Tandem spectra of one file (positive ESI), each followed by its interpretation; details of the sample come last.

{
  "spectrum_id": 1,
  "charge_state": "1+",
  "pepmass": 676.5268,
  "ions": [[266.2846, 2], [279.2691, 2, "C19H35O+"], [283.2635, 2, "C18H35O2+"], [285.2425, 7, "C17H33O3+"], [311.2946, 3, "C20H39O2+"], [313.2745, 51, "C19H37O3+"], [364.2617, 24], [392.2942, 4, "C20H43NO4P+"], [436.2834, 3, "C21H43NO6P+"], [509.1824, 1], [535.5078, 15, "C35H67O3+"], [586.5180, 2], [621.3115, 5], [622.5899, 5], [638.6087, 26], [658.5215, 2], [676.5279, 100, "C37H75NO7P+ (precursor)"]]
}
Lipid PE O-32:1 (C37H74NO7P, [M+H]+); chains and positions are not fixed. (p = 0.94). Retention time: 7.0 min.

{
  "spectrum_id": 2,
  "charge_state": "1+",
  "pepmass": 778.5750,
  "ions": [[387.2893, 9, "C25H39O3+"], [392.2929, 4], [579.5369, 25], [637.5547, 100, "C43H73O3+"], [778.5747, 90, "C45H81NO7P+ (precursor)"]]
}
Likely formula C45H80NO7P ([M+H]+, ion C45H81NO7P+). (p = 0.96). Retention time: 7.2 min.

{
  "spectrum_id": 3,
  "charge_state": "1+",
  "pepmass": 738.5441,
  "ions": [[203.1808, 2], [250.2538, 2], [262.2529, 20, "C18H32N+"], [269.2267, 2], [280.2654, 3], [341.3057, 10, "C21H41O3+"], [361.2739, 30, "C23H37O3+"], [378.2769, 19], [484.2849, 3], [528.5128, 5, "C36H66NO+"], [546.5252, 54, "C36H68NO2+"], [597.5211, 13, "C40H69O3+"], [627.5367, 80, "C41H71O4+"], [738.5453, 100, "C42H77NO7P+ (precursor)"]]
}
Best ion formula, uncertain: C42H77NO7P+. Retention time: 6.9 min.

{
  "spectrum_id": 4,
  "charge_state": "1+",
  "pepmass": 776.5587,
  "ions": [[184.0734, 7, "C5H15NO4P+"], [385.2728, 2], [387.2896, 17, "C25H39O3+"], [390.2763, 8, "C20H41NO4P+"], [510.2997, 1], [635.5397, 47, "C43H71O3+"], [718.5747, 1], [748.5120, 1], [748.5855, 34], [776.5605, 100, "C45H79NO7P+ (precursor)"]]
}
Composition C45H79NO7P+; not identified further. (p = 0.99). Retention time: 6.7 min.

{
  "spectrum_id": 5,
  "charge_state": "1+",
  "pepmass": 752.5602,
  "ions": [[203.1799, 4, "C15H23+"], [269.2271, 4, "C20H29+"], [294.3164, 4, "C20H40N+"], [307.3003, 5, "C21H39O+"], [330.2799, 2], [361.2740, 79, "C23H37O3+"], [392.2929, 61], [466.3301, 3, "C23H49NO6P+"], [484.2835, 10, "C25H43NO6P+"], [611.5408, 37, "C41H71O3+"], [734.5489, 6, "C43H77NO6P+ (loss of H2O)"], [750.1611, 2], [752.5591, 100, "C43H79NO7P+ (precursor)"]]
}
Composition C43H79NO7P+; not identified further. (p = 0.99). Retention time: 7.2 min.

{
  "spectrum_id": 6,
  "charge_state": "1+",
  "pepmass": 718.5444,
  "ions": [[184.0729, 33, "C5H15NO4P+"], [264.2695, 6, "C18H34N+"], [478.3272, 2], [520.5103, 5, "C34H66NO2+"], [577.5173, 100, "C37H69O4+"], [716.2803, 2]]
}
Composition C39H77NO8P+; not identified further. Class: Glycerophospholipids. (p = 1.00). Retention time: 6.8 min.

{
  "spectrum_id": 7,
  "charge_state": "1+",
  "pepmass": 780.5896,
  "ions": [[184.0735, 5, "C5H15NO4P+"], [385.2749, 3, "C25H37O3+"], [392.2933, 2], [605.5472, 3], [629.5507, 2], [639.5704, 74, "C43H75O3+"], [770.5657, 2], [776.6128, 36], [780.5899, 100, "C45H83NO7P+ (precursor)"]]
}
Composition C45H83NO7P+; not identified further. (p = 0.91). Retention time: 7.3 min.

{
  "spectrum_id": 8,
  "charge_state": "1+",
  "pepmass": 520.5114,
  "ions": [[252.2685, 8, "C17H34N+"], [264.2690, 82, "C18H34N+"], [282.2798, 11, "C18H36NO+"], [490.4961, 3], [502.4984, 8, "C34H64NO+ (loss of H2O)"], [520.5098, 100, "C34H66NO2+ (precursor)"]]
}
Composition C34H66NO2+; not identified further. Class: Sphingolipids. (p = 1.00). Retention time: 6.8 min.

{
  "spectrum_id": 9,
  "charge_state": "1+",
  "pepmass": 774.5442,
  "ions": [[184.0736, 3, "C5H15NO4P+"], [292.2993, 2], [385.2745, 53, "C25H37O3+"], [390.2777, 26], [508.2834, 4, "C27H43NO6P+"], [633.5253, 16, "C43H69O3+"], [756.5346, 2, "C45H75NO6P+ (loss of H2O)"], [761.5930, 4], [774.5444, 100, "C45H77NO7P+ (precursor)"]]
}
Likely formula C45H76NO7P ([M+H]+, ion C45H77NO7P+). (p = 1.00). Retention time: 6.6 min.

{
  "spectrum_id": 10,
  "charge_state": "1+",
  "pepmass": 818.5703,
  "ions": [[184.0730, 33, "C5H15NO4P+"], [385.2747, 24, "C25H37O3+"], [633.5822, 6, "C41H77O4+"], [677.5504, 100, "C45H73O4+"], [695.5043, 5], [713.5135, 6], [726.5474, 3], [730.5435, 48, "C47H72NO5+ (loss of H9O3P)"], [760.5856, 42]]
}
Composition C47H81NO8P+; not identified further. Class: Glycerophospholipids. (p = 0.96). Retention time: 6.9 min.

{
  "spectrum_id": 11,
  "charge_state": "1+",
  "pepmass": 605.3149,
  "ions": [[147.1164, 1], [159.0797, 1, "C11H11O+"], [213.1643, 1, "C16H21+"], [215.1422, 2, "C15H19O+"], [223.0518, 4, "C11H12O3P+"], [241.0611, 1], [243.1741, 1, "C17H23O+"], [271.2050, 5, "C19H27O+"], [279.1145, 13, "C15H20O3P+"], [297.1236, 2], [335.1770, 11, "C19H28O3P+"], [343.0860, 1], [353.1874, 1], [361.0958, 1], [417.1562, 1], [437.1288, 1], [493.1888, 2], [549.2515, 2], [576.5568, 2], [603.3885, 1], [605.3160, 100, "C33H51O6P2+ (precursor)"]]
}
[M+H]+ of Bis (2,4-di-tert-butylphenyl) pentaerythritol diphosphite (C33H50O6P2); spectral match. CC(C)(C)c1ccc(OP2OCC3(CO2)COP(Oc2ccc(C(C)(C)C)cc2C(C)(C)C)OC3)c(C(C)(C)C)c1. Retention time: 7.4 min.

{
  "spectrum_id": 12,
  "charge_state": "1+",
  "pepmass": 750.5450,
  "ions": [[361.2759, 11], [364.2632, 6], [583.5101, 3], [609.5239, 100, "C41H69O3+"], [724.5319, 6, "C41H75NO7P+ (loss of C2H2)"], [750.5434, 92, "C43H77NO7P+ (precursor)"]]
}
Likely formula C43H76NO7P ([M+H]+, ion C43H77NO7P+). Class: Glycerophospholipids. (p = 0.97). Retention time: 6.6 min.

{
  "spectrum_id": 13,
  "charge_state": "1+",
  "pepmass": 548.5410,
  "ions": [[252.2681, 8, "C17H34N+"], [264.2679, 81, "C18H34N+"], [282.2788, 13, "C18H36NO+"], [284.2944, 2], [518.5278, 4, "C35H68NO+ (loss of CH2O)"], [530.5303, 14, "C36H68NO+ (loss of H2O)"], [548.5393, 100, "C36H70NO2+ (precursor)"]]
}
Composition C36H70NO2+; not identified further. Class: Sphingolipids. (p = 1.00). Retention time: 7.3 min.

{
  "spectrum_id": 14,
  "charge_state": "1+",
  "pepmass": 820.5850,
  "ions": [[184.0723, 3], [632.5701, 19], [679.5665, 87, "C45H75O4+"], [762.6002, 10], [773.6079, 23], [820.5867, 100, "C47H83NO8P+ (precursor)"]]
}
PE 42:6, C47H82NO8P, [M+H]+; phosphatidylethanolamine by its class-specific fragments. Only the total of carbons and double bonds is known. Retention time: 7.4 min.

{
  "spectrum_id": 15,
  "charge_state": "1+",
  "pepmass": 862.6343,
  "ions": [[184.0732, 18, "C5H15NO4P+"], [390.2746, 1], [413.3070, 1], [661.5535, 1], [744.5934, 27], [774.6002, 1], [790.5377, 3, "C45H77NO8P+ (loss of C5H12)"], [802.6226, 13], [859.8804, 1], [862.6334, 100, "C50H89NO8P+ (precursor)"]]
}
Level 3: PC 42:6 | C50H88NO8P | [M+H]+. Only the total of carbons and double bonds is known. Retention time: 6.9 min.

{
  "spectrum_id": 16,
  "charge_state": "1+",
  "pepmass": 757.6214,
  "ions": [[184.0733, 38, "C5H15NO4P+"], [609.5258, 89], [750.5447, 50], [757.6230, 100, "C43H86N2O6P+ (precursor)"]]
}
Likely formula C43H85N2O6P ([M+H]+, ion C43H86N2O6P+). Class: Sphingolipids. (p = 0.97). Retention time: 6.6 min.

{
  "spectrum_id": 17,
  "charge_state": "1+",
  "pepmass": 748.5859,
  "ions": [[184.0736, 22, "C5H15NO4P+"], [337.2759, 1], [364.2614, 2], [385.2748, 4, "C25H37O3+"], [585.5259, 11, "C39H69O3+"], [607.5110, 1], [726.5452, 10], [746.1983, 1], [748.5837, 100, "C41H83NO8P+ (precursor)"]]
}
Level 3: PC 33:0 | C41H82NO8P | [M+H]+. Retention time: 6.7 min.

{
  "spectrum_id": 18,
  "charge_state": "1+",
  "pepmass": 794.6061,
  "ions": [[184.0737, 41, "C5H15NO4P+"], [577.5076, 3], [579.5341, 5, "C37H71O4+"], [580.5356, 5], [599.5029, 3, "C39H67O4+"], [623.5023, 3, "C34H72O7P+"], [624.4976, 3], [653.5315, 5], [653.5616, 2], [723.4960, 8], [724.4931, 4], [760.5859, 42], [761.5903, 21], [763.5937, 22], [764.5989, 73, "C45H83NO6P+ (loss of CH2O)"], [765.5291, 3], [765.5981, 15, "C45H84NO6P+•"], [771.5916, 9], [772.5456, 18], [782.5638, 53], [783.5736, 25], [794.6069, 100, "C46H85NO7P+ (precursor)"]]
}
Lipid: PC O-38:5 (C46H84NO7P, [M+H]+). Retention time: 6.6 min.

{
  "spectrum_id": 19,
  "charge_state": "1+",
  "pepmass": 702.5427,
  "ions": [[252.2691, 4, "C17H34N+"], [264.2687, 24, "C18H34N+"], [266.2845, 1], [279.2688, 2, "C19H35O+"], [282.2792, 5, "C18H36NO+"], [311.2578, 1], [313.2740, 16, "C19H37O3+"], [339.2895, 48, "C21H39O3+"], [364.2614, 24], [390.2770, 9, "C20H41NO4P+"], [436.2786, 1], [462.2984, 4, "C23H45NO6P+"], [516.5151, 1], [534.5266, 3, "C35H68NO2+"], [561.5239, 20, "C37H69O3+"], [684.5331, 2, "C39H75NO6P+ (loss of H2O)"], [702.5429, 100, "C39H77NO7P+ (precursor)"]]
}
Composition C39H77NO7P+; not identified further. Class: Glycerophospholipids. (p = 1.00). Retention time: 7.1 min.

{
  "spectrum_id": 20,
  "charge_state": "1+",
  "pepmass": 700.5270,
  "ions": [[67.0562, 2], [121.1012, 1], [135.1176, 3, "C10H15+"], [135.1227, 3], [137.1317, 3, "C10H17+"], [266.2880, 3], [279.2596, 1], [284.2977, 2], [303.2209, 2], [311.2571, 17, "C19H35O3+"], [313.2685, 8], [313.2864, 2], [337.2759, 59], [339.2929, 10, "C24H37N+•"], [364.2529, 11], [364.2687, 13], [388.2478, 3, "C16H39NO7P+"], [390.2831, 6], [460.2828, 7, "C23H43NO6P+"], [559.5206, 28, "C34H72O3P+"], [700.5237, 100, "C39H75NO7P+ (precursor)"]]
}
Composition C39H75NO7P+; not identified further. Class: Glycerophospholipids. (p = 1.00). Retention time: 6.6 min.

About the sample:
Sample origin: Mus musculus
Genotype: Abca1/Abcg1 double knockout, cone specific
Time: 1 year old
Material: retinal tissue
Data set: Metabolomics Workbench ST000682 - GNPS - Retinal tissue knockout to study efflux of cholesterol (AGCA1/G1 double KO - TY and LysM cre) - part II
Keywords: Metabolomics Workbench, ST000682, MS analysis
MassIVE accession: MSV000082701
